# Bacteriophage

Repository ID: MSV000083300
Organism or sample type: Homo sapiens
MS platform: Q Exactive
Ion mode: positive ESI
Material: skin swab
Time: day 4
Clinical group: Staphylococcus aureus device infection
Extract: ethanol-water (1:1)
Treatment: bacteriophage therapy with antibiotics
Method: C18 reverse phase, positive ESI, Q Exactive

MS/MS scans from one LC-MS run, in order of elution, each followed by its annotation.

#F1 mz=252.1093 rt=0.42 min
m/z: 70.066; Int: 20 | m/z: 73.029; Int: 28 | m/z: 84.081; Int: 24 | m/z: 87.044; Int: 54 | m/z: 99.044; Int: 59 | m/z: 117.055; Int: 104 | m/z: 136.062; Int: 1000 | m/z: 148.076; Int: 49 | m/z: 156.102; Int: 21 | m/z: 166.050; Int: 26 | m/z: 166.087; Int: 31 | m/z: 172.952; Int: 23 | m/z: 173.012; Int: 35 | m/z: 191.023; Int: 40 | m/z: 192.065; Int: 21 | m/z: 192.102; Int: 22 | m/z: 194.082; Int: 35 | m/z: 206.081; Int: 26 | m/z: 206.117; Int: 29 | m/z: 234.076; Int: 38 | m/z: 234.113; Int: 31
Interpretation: [M+H]+ of C10H13N5O3. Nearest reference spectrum Deoxyadenosine, Nc1ncnc2c1ncn2C1CC(O)C(CO)O1; the fit is partial, so an isomer is as likely. Class: Nucleosides, nucleotides, and analogues / Purine nucleosides.
Peak formulas, by exact mass: 73.029: C3H5O2+ (loss of C7H9N5O); 99.044: C5H7O2+ (loss of C5H7N5O); 117.055: C5H9O3+ (loss of C5H5N5); 136.062: C5H6N5+ (loss of C5H8O3)

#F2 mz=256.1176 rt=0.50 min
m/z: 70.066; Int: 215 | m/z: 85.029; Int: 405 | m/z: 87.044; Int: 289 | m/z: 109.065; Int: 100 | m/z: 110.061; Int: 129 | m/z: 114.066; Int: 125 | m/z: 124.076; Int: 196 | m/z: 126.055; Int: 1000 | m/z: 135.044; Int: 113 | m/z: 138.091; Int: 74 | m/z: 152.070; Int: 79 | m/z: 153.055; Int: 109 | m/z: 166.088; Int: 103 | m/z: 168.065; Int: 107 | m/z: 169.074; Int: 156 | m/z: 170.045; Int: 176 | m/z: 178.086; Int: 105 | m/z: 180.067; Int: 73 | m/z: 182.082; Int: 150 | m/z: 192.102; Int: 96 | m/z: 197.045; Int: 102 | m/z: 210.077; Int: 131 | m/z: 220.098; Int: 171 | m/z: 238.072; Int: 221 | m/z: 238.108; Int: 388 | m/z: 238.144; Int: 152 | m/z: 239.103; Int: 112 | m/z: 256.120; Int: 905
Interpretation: Tentative composition C12H18NO5+.
Peak formulas, by exact mass: 70.066: C4H8N+ (loss of C8H10O5); 85.029: C4H5O2+ (loss of C8H13NO3); 87.044: C4H7O2+ (loss of C8H11NO3); 109.065: C7H9O+ (loss of C5H9NO4); 110.061: C6H8NO+ (loss of C6H10O4); 124.076: C7H10NO+ (loss of C5H8O4); 126.055: C6H8NO2+ (loss of C6H10O3); 135.044: C8H7O2+ (loss of C4H11NO3); 138.091: C8H12NO+ (loss of C4H6O4); 152.070: C8H10NO2+ (loss of C4H8O3); 153.055: C8H9O3+ (loss of C4H9NO2); 168.065: C8H10NO3+ (loss of C4H8O2); 169.074: C8H11NO3+•; 170.045: C7H8NO4+ (loss of C5H10O); 178.086: C10H12NO2+ (loss of C2H6O3); 182.082: C9H12NO3+ (loss of C3H6O2); 192.102: C11H14NO2+ (loss of CH2O2 + H2O); 197.045: C9H9O5+ (loss of C3H9N); 210.077: C10H12NO4+ (loss of C2H6O); 220.098: C12H14NO3+ (loss of 2 H2O); 238.108: C12H16NO4+ (loss of H2O); 256.120: C12H18NO5+ precursor

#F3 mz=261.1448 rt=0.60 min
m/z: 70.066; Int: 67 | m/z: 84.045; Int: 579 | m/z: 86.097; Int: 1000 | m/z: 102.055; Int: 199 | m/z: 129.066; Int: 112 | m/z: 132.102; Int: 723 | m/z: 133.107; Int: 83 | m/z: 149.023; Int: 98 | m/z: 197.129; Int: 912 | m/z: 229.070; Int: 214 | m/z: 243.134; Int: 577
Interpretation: Ion C11H21N2O5+, likely [M+H]+ of C11H20N2O5; structure open. Likely class: Carboxylic acids and derivatives.
Ranked candidates for C11H20N2O5 [M+H]+: glutamylisoleucine, CCC(C)C(NC(=O)C(N)CCC(=O)O)C(=O)O 43%; Glu-Leu, CC(C)CC(NC(=O)C(N)CCC(=O)O)C(=O)O 3%; gamma-Glu-Ile, CCC(C)C(NC(=O)CCC(N)C(=O)O)C(=O)O 3%; other 51%
Peak formulas, by exact mass: 70.066: C4H8N+ (loss of C7H13NO5); 84.045: C4H6NO+ (loss of C7H15NO4); 86.097: C5H12N+ (loss of C6H9NO5); 102.055: C4H8NO2+ (loss of C7H13NO3); 129.066: C5H9N2O2+ (loss of C6H12O3); 132.102: C6H14NO2+ (loss of C5H7NO3); 197.129: C10H17N2O2+ (loss of CH2O2 + H2O); 243.134: C11H19N2O4+ (loss of H2O)
